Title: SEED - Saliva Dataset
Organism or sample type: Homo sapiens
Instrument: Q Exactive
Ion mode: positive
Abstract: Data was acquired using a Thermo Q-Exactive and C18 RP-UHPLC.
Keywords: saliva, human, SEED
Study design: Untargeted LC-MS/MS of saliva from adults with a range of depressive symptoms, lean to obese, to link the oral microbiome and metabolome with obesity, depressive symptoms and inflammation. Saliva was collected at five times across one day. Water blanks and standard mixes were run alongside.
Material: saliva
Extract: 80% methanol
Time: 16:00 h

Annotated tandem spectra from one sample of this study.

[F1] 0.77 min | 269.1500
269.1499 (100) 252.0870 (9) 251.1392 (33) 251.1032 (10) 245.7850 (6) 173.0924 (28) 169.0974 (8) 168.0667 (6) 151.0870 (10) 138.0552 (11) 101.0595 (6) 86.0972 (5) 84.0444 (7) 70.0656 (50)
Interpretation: Best ion formula, uncertain: C13H21N2O4+. Confidence 0.61.
Peaks:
  m/z 70.0656 C4H8N+
  m/z 84.0444 C4H6NO+
  m/z 86.0972 C5H12N+
  m/z 101.0595 C5H9O2+
  m/z 138.0552 C7H8NO2+
  m/z 151.0870 C8H11N2O+
  m/z 169.0974 C8H13N2O2+
  m/z 173.0924 C7H13N2O3+ (loss of C6H8O)
  m/z 251.1392 C13H19N2O3+ (loss of H2O)
  m/z 269.1499 C13H21N2O4+ (precursor)

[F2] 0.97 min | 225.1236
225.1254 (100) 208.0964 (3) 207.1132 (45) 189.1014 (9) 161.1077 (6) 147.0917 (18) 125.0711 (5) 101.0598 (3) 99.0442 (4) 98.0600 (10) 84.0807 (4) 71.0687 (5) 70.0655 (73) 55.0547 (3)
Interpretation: Not annotated.

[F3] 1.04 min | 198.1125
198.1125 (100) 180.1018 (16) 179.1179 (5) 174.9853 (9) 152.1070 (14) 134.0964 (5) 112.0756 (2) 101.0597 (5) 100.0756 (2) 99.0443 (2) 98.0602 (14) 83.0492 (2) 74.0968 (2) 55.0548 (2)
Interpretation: Composition C10H16NO3+; not identified further. Confidence 0.99.
Peaks:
  m/z 55.0548 C4H7+
  m/z 74.0968 C4H12N+
  m/z 83.0492 C5H7O+
  m/z 98.0602 C5H8NO+
  m/z 99.0443 C5H7O2+ (loss of C5H9NO)
  m/z 100.0756 C5H10NO+ (loss of C5H6O2)
  m/z 101.0597 C5H9O2+ (loss of C5H7NO)
  m/z 112.0756 C6H10NO+ (loss of C4H6O2)
  m/z 134.0964 C9H12N+ (loss of CH2O2 + H2O)
  m/z 152.1070 C9H14NO+ (loss of CH2O2)
  m/z 180.1018 C10H14NO2+ (loss of H2O)
  m/z 198.1125 C10H16NO3+ (precursor)

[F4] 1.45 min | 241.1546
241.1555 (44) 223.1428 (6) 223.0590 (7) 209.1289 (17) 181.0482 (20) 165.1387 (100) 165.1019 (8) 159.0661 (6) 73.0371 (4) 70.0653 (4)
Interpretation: Composition C12H21N2O3+; not identified further. Confidence 0.93.
Peaks:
  m/z 70.0653 C4H8N+
  m/z 165.1019 C9H13N2O+ (loss of C3H8O2)
  m/z 165.1387 C10H17N2+ (loss of C2H4O3)
  m/z 209.1289 C11H17N2O2+ (loss of CH4O)
  m/z 241.1555 C12H21N2O3+ (precursor)

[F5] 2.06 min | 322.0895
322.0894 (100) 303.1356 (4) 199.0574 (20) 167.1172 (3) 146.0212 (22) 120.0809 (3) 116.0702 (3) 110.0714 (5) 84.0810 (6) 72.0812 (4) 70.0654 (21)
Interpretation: C13H17NNaO7+; most likely C13H17NO7 as [M+Na]+. No structure assigned. Confidence 0.96.
Structure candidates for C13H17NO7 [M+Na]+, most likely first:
  COC1C(O)C(O)C(O)C(O)C1OC(=O)c1cccnc1, p=0.21
  COC1OC(COC(=O)c2ccccn2)C(O)C(O)C1O, p=0.13
  COC1OC(COC(=O)c2cccnc2)C(O)C(O)C1O (in silico), p=0.13
  not listed, p=0.53
Peaks:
  m/z 70.0654 C4H8N+
  m/z 72.0812 C4H10N+
  m/z 84.0810 C5H10N+
  m/z 116.0702 C5H10NO2+
  m/z 120.0809 C8H10N+
  m/z 146.0212 C6H5NNaO2+
  m/z 199.0574 C7H12NaO5+
  m/z 322.0894 C13H17NNaO7+ (precursor)

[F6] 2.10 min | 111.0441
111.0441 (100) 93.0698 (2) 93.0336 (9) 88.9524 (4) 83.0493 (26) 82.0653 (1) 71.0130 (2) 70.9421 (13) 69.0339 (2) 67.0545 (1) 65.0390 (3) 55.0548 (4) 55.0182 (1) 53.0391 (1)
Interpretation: Composition C6H7O2+; not identified further. Confidence 1.00.
Peaks:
  m/z 55.0548 C4H7+ (loss of C2O2)
  m/z 65.0390 C5H5+ (loss of CH2O2)
  m/z 69.0339 C4H5O+ (loss of C2H2O)
  m/z 71.0130 C3H3O2+ (loss of C3H4)
  m/z 83.0493 C5H7O+ (loss of CO)
  m/z 93.0336 C6H5O+ (loss of H2O)
  m/z 111.0441 C6H7O2+ (precursor)

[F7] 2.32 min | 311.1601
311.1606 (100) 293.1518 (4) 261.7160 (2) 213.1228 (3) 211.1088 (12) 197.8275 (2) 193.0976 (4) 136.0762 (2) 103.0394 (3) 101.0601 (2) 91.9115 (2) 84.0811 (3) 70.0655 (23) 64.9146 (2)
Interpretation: C15H23N2O5+; most likely C15H22N2O5 as [M+H]+. No structure assigned. Confidence 0.79.
Peaks:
  m/z 70.0655 C4H8N+
  m/z 84.0811 C5H10N+
  m/z 101.0601 C5H9O2+
  m/z 103.0394 C4H7O3+
  m/z 136.0762 C8H10NO+
  m/z 193.0976 C10H13N2O2+
  m/z 211.1088 C10H15N2O3+
  m/z 213.1228 C10H17N2O3+ (loss of C5H6O2)
  m/z 311.1606 C15H23N2O5+ (precursor)

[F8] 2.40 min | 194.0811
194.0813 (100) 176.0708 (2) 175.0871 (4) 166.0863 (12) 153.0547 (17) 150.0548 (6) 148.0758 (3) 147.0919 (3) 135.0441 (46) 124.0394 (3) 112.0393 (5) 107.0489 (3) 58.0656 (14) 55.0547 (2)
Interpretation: Composition C10H12NO3+; not identified further. Confidence 0.99.
Peaks:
  m/z 55.0547 C4H7+
  m/z 58.0656 C3H8N+
  m/z 107.0489 C7H7O+ (loss of C3H5NO2)
  m/z 112.0393 C5H6NO2+ (loss of C5H6O)
  m/z 124.0394 C6H6NO2+ (loss of C4H6O)
  m/z 135.0441 C8H7O2+ (loss of C2H5NO)
  m/z 148.0758 C9H10NO+ (loss of CH2O2)
  m/z 150.0548 C8H8NO2+ (loss of C2H4O)
  m/z 153.0547 C8H9O3+ (loss of C2H3N)
  m/z 166.0863 C9H12NO2+ (loss of CO)
  m/z 176.0708 C10H10NO2+ (loss of H2O)
  m/z 194.0813 C10H12NO3+ (precursor)

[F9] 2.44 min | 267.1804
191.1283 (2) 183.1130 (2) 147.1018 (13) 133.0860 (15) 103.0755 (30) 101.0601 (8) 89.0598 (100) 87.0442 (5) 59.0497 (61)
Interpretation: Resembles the [M+H]+ spectrum of 2,5,8,11,14-Pentaoxahexadecan-16-ol (COCCOCCOCCOCCOCCO, m/z 253.1646); the precursor differs by +CH2. Ion C12H27O6+, neutral C12H26O6. Suggests one more CH2 (methylated form or homolog). The scaffold is a hypothesis.
Peaks:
  m/z 59.0497 C3H7O+
  m/z 87.0442 C4H7O2+
  m/z 89.0598 C4H9O2+
  m/z 101.0601 C5H9O2+
  m/z 103.0755 C5H11O2+
  m/z 133.0860 C6H13O3+
  m/z 147.1018 C7H15O3+
  m/z 191.1283 C9H19O4+ (loss of C3H8O2)

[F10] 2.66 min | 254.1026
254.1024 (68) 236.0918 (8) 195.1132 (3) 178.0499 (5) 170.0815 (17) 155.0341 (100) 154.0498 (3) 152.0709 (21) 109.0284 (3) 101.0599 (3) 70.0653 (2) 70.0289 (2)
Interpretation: C12H16NO5+; most likely C12H15NO5 as [M+H]+. No structure assigned. Confidence 0.74.
Peaks:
  m/z 152.0709 C8H10NO2+
  m/z 155.0341 C7H7O4+ (loss of C5H9NO)
  m/z 170.0815 C8H12NO3+ (loss of C4H4O2)
  m/z 178.0499 C9H8NO3+ (loss of C3H8O2)
  m/z 236.0918 C12H14NO4+ (loss of H2O)
  m/z 254.1024 C12H16NO5+ (precursor)

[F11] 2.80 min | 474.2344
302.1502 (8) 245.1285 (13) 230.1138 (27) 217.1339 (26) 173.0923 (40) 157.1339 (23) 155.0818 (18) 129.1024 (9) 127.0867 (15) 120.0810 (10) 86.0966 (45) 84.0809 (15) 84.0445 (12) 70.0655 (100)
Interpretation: C23H32N5O6+; most likely C23H31N5O6 as [M+H]+. No structure assigned. Class: Polypeptides. Confidence 0.98.
Structure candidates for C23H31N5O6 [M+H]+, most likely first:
  O=C(O)CNC(=O)C1CCCN1C(=O)CNC(=O)C(Cc1ccccc1)NC(=O)C1CCCN1 (in silico), p=0.15
  not listed, p=0.85
Peaks:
  m/z 70.0655 C4H8N+
  m/z 84.0445 C4H6NO+
  m/z 84.0809 C5H10N+
  m/z 86.0966 C5H12N+
  m/z 120.0810 C8H10N+
  m/z 127.0867 C6H11N2O+
  m/z 129.1024 C6H13N2O+
  m/z 155.0818 C7H11N2O2+
  m/z 157.1339 C8H17N2O+
  m/z 173.0923 C7H13N2O3+
  m/z 217.1339 C13H17N2O+
  m/z 230.1138 C9H16N3O4+
  m/z 245.1285 C14H17N2O2+
  m/z 302.1502 C16H20N3O3+

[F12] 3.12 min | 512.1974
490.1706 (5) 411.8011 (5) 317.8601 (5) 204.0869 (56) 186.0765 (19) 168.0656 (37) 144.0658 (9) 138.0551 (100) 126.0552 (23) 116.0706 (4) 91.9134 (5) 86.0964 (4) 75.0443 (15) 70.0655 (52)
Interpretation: Composition C20H34NO14+; not identified further. Class: Organooxygen compounds. Confidence 0.95.
Peaks:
  m/z 70.0655 C4H8N+
  m/z 75.0443 C3H7O2+
  m/z 86.0964 C5H12N+
  m/z 116.0706 C5H10NO2+
  m/z 126.0552 C6H8NO2+
  m/z 138.0551 C7H8NO2+
  m/z 144.0658 C6H10NO3+
  m/z 168.0656 C8H10NO3+
  m/z 186.0765 C8H12NO4+
  m/z 204.0869 C8H14NO5+

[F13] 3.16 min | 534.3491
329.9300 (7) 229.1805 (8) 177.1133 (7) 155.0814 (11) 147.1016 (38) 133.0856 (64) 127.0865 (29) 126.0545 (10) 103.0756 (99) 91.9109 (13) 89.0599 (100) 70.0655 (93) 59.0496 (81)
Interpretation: Composition C23H52NO12+; not identified further. Class: Organooxygen compounds. Confidence 0.99.
Peaks:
  m/z 59.0496 C3H7O+
  m/z 89.0599 C4H9O2+
  m/z 103.0756 C5H11O2+
  m/z 133.0856 C6H13O3+
  m/z 147.1016 C7H15O3+
  m/z 229.1805 C13H25O3+

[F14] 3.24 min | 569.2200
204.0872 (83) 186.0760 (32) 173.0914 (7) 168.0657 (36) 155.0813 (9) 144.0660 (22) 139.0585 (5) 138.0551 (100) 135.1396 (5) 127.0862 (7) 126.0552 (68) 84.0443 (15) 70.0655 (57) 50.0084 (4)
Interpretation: Composition C22H37N2O15+; not identified further. Class: Organooxygen compounds. Confidence 1.00.
Peaks:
  m/z 70.0655 C4H8N+
  m/z 84.0443 C4H6NO+
  m/z 126.0552 C6H8NO2+
  m/z 127.0862 C6H11N2O+
  m/z 138.0551 C7H8NO2+
  m/z 144.0660 C6H10NO3+
  m/z 155.0813 C7H11N2O2+
  m/z 168.0657 C8H10NO3+
  m/z 173.0914 C7H13N2O3+
  m/z 186.0760 C8H12NO4+
  m/z 204.0872 C8H14NO5+

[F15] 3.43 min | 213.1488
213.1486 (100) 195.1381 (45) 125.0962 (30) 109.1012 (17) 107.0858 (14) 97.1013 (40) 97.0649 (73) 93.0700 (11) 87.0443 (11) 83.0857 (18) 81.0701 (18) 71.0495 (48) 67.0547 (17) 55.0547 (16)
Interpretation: Level 3: related to the [M+H-H2O]+ ion of 12-Hydroxy lauric acid, O=C(O)CCCCCCCCCCCO, with +O -H2 (+13.9793 Da). That gives C12H21O3+. The formula is firmer than the structure.
Peaks:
  m/z 55.0547 C4H7+
  m/z 67.0547 C5H7+
  m/z 71.0495 C4H7O+
  m/z 81.0701 C6H9+
  m/z 83.0857 C6H11+
  m/z 87.0443 C4H7O2+
  m/z 93.0700 C7H9+
  m/z 97.0649 C6H9O+
  m/z 97.1013 C7H13+
  m/z 107.0858 C8H11+
  m/z 109.1012 C8H13+
  m/z 125.0962 C8H13O+ (loss of C4H8O2)
  m/z 195.1381 C12H19O2+ (loss of H2O)
  m/z 213.1486 C12H21O3+ (precursor)

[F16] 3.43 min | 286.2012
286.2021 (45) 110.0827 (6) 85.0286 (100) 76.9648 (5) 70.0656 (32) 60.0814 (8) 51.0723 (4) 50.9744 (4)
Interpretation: Composition C15H28NO4+; not identified further. Class: Fatty Acyls. Confidence 1.00.
Peaks:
  m/z 60.0814 C3H10N+
  m/z 70.0656 C4H8N+
  m/z 85.0286 C4H5O2+
  m/z 286.2021 C15H28NO4+ (precursor)

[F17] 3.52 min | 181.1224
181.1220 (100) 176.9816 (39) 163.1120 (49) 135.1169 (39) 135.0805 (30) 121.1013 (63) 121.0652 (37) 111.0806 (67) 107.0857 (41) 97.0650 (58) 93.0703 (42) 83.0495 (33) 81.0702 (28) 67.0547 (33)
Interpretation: Composition C11H17O2+; not identified further. Confidence 1.00.
Peaks:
  m/z 67.0547 C5H7+
  m/z 81.0702 C6H9+
  m/z 83.0495 C5H7O+ (loss of C6H10O)
  m/z 93.0703 C7H9+ (loss of C4H8O2)
  m/z 97.0650 C6H9O+ (loss of C5H8O)
  m/z 107.0857 C8H11+ (loss of C3H6O2)
  m/z 111.0806 C7H11O+ (loss of C4H6O)
  m/z 121.0652 C8H9O+ (loss of C3H8O)
  m/z 121.1013 C9H13+ (loss of C2H4O2)
  m/z 135.0805 C9H11O+ (loss of C2H6O)
  m/z 135.1169 C10H15+ (loss of CH2O2)
  m/z 163.1120 C11H15O+ (loss of H2O)
  m/z 181.1220 C11H17O2+ (precursor)

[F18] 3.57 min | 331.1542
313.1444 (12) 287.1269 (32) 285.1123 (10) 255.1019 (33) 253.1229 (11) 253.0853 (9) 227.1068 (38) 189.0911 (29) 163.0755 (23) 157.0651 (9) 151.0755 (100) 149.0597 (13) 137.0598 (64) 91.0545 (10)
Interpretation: Composition C19H23O5+; not identified further. Confidence 1.00.
Peaks:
  m/z 91.0545 C7H7+
  m/z 137.0598 C8H9O2+
  m/z 149.0597 C9H9O2+
  m/z 151.0755 C9H11O2+
  m/z 157.0651 C11H9O+
  m/z 163.0755 C10H11O2+
  m/z 189.0911 C12H13O2+
  m/z 227.1068 C15H15O2+
  m/z 253.0853 C16H13O3+ (loss of C3H10O2)
  m/z 253.1229 C17H17O2+ (loss of C2H6O3)
  m/z 255.1019 C16H15O3+ (loss of C3H8O2)
  m/z 285.1123 C17H17O4+ (loss of C2H6O)
  m/z 287.1269 C17H19O4+ (loss of C2H4O)
  m/z 313.1444 C19H21O4+ (loss of H2O)

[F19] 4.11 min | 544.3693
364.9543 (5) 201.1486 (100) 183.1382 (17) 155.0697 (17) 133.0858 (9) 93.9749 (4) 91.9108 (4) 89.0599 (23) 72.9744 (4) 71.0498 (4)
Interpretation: C25H54NO11+; most likely C25H50O11 as [M+NH4]+. No structure assigned. Confidence 0.97.
Structure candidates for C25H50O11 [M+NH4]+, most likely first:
  O=C(CCCCCCCCO)OCCOCCOCCOCCOCCOCCOCCOCCO (in silico), p=0.19
  not listed, p=0.81
Peaks:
  m/z 71.0498 C4H7O+
  m/z 89.0599 C4H9O2+
  m/z 133.0858 C6H13O3+
  m/z 155.0697 C8H11O3+
  m/z 183.1382 C11H19O2+
  m/z 201.1486 C11H21O3+

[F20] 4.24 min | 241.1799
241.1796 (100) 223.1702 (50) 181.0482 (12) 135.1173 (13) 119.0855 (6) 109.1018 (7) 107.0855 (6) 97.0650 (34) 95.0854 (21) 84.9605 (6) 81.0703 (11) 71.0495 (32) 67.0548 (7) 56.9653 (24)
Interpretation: Composition C14H25O3+; not identified further. Confidence 0.99.
Peaks:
  m/z 67.0548 C5H7+
  m/z 71.0495 C4H7O+
  m/z 81.0703 C6H9+
  m/z 95.0854 C7H11+
  m/z 97.0650 C6H9O+
  m/z 107.0855 C8H11+
  m/z 109.1018 C8H13+
  m/z 119.0855 C9H11+
  m/z 135.1173 C10H15+
  m/z 223.1702 C14H23O2+ (loss of H2O)
  m/z 241.1796 C14H25O3+ (precursor)

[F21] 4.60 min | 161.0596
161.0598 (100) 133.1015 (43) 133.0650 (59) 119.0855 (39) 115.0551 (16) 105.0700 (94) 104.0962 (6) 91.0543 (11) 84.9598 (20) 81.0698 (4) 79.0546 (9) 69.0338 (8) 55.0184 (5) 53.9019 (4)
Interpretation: Composition C10H9O2+; not identified further. Confidence 1.00.
Structure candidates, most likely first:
  2-Methoxycinnamic acid, COc1ccccc1C=CC(=O)O as [M+H-H2O]+, p=0.35
  6-Methylcoumarin, Cc1ccc2oc(=O)ccc2c1 as [M+H]+, p=0.03
  not listed, p=0.62
Peaks:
  m/z 55.0184 C3H3O+
  m/z 69.0338 C4H5O+ (loss of C6H4O)
  m/z 79.0546 C6H7+ (loss of C4H2O2)
  m/z 91.0543 C7H7+ (loss of C3H2O2)
  m/z 105.0700 C8H9+ (loss of C2O2)
  m/z 115.0551 C9H7+ (loss of CH2O2)
  m/z 133.0650 C9H9O+ (loss of CO)
  m/z 161.0598 C10H9O2+ (precursor)

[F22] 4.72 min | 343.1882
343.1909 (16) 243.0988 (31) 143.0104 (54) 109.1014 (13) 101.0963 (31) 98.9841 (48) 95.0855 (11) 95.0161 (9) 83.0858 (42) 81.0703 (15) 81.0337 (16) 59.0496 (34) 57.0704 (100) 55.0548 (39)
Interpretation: C14H32O7P+; most likely C14H31O7P as [M+H]+. No structure assigned. Class: Organic phosphoric acids and derivatives. Confidence 0.92.
Structure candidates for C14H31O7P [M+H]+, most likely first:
  bis(2-butoxyethyl) 2-hydroxyethyl phosphate, CCCCOCCOP(=O)(OCCO)OCCOCCCC, p=0.30
  CCCCOCCOCCOP(=O)(O)OCCOCCCC (in silico), p=0.11
  not listed, p=0.59
Peaks:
  m/z 55.0548 C4H7+
  m/z 57.0704 C4H9+
  m/z 59.0496 C3H7O+
  m/z 81.0337 C5H5O+
  m/z 81.0703 C6H9+
  m/z 83.0858 C6H11+
  m/z 95.0855 C7H11+
  m/z 98.9841 H4O4P+
  m/z 101.0963 C6H13O+
  m/z 109.1014 C8H13+
  m/z 143.0104 C2H8O5P+
  m/z 243.0988 C8H20O6P+
  m/z 343.1909 C14H32O7P+ (precursor)

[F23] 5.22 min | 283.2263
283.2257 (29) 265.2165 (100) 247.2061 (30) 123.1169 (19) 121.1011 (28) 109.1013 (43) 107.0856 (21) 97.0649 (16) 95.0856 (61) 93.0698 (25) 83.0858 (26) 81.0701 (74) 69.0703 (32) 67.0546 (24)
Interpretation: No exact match. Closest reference: FA 16:1 ([M+H-H2O]+ 237.2213), shifted by +46.0055 (+CH2O2). That gives C17H31O3+. Treat the relationship as a lead only.
Peaks:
  m/z 67.0546 C5H7+
  m/z 69.0703 C5H9+
  m/z 81.0701 C6H9+
  m/z 83.0858 C6H11+
  m/z 93.0698 C7H9+
  m/z 95.0856 C7H11+
  m/z 97.0649 C6H9O+
  m/z 107.0856 C8H11+
  m/z 109.1013 C8H13+
  m/z 121.1011 C9H13+
  m/z 123.1169 C9H15+
  m/z 265.2165 C17H29O2+ (loss of H2O)
  m/z 283.2257 C17H31O3+ (precursor)

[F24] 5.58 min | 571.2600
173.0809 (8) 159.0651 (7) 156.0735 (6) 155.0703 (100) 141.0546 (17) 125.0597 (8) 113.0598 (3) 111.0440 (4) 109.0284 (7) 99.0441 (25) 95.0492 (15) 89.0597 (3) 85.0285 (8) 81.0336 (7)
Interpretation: Best ion formula, uncertain: C24H43O15+. Confidence 0.82.
Peaks:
  m/z 81.0336 C5H5O+
  m/z 85.0285 C4H5O2+
  m/z 95.0492 C6H7O+
  m/z 99.0441 C5H7O2+
  m/z 109.0284 C6H5O2+
  m/z 125.0597 C7H9O2+
  m/z 141.0546 C7H9O3+
  m/z 155.0703 C8H11O3+
  m/z 159.0651 C7H11O4+
  m/z 173.0809 C8H13O4+

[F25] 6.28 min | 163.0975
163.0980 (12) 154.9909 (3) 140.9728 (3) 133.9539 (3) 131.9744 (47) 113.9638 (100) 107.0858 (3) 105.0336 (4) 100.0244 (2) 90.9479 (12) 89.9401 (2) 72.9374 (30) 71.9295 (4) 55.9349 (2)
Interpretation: No confident match or formula.

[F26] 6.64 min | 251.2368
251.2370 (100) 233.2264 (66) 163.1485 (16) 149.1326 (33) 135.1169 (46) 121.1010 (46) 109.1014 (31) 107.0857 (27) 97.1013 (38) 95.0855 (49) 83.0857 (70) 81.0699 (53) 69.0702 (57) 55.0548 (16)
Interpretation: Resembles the [M+H-H2O]+ spectrum of FA 18:1 (m/z 265.2526); the precursor differs by -CH2. Ion formula C17H31O+. The scaffold is a hypothesis.
Peaks:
  m/z 55.0548 C4H7+
  m/z 69.0702 C5H9+
  m/z 81.0699 C6H9+
  m/z 83.0857 C6H11+
  m/z 95.0855 C7H11+
  m/z 97.1013 C7H13+
  m/z 107.0857 C8H11+
  m/z 109.1014 C8H13+
  m/z 121.1010 C9H13+
  m/z 135.1169 C10H15+
  m/z 149.1326 C11H17+
  m/z 163.1485 C12H19+ (loss of C5H12O)
  m/z 233.2264 C17H29+ (loss of H2O)
  m/z 251.2370 C17H31O+ (precursor)
